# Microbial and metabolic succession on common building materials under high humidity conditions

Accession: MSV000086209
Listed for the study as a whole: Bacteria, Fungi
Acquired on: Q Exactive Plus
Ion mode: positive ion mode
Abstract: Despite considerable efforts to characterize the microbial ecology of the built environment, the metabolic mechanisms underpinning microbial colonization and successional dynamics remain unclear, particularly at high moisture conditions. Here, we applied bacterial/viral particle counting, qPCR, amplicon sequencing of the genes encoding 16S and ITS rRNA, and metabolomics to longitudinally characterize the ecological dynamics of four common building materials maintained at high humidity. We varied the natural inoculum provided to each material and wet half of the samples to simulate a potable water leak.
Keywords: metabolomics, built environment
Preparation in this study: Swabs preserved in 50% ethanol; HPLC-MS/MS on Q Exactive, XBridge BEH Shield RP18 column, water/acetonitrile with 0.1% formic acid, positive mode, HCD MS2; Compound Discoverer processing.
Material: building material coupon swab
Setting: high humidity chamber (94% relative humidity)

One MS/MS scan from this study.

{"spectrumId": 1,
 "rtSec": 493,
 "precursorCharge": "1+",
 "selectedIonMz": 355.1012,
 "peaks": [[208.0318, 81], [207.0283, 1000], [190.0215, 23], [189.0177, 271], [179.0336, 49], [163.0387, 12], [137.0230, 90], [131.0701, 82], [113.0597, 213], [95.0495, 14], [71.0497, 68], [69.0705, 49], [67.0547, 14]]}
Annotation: Ion C16H19O9+, likely [M+H]+ of C16H18O9; structure open. Estimated probability 0.96.
Peaks: 69.0705 C5H9+ | 71.0497 C4H7O+ | 113.0597 C6H9O2+ | 131.0701 C6H11O3+ | 137.0230 C7H5O3+ | 179.0336 C9H7O4+ | 207.0283 C10H7O5+
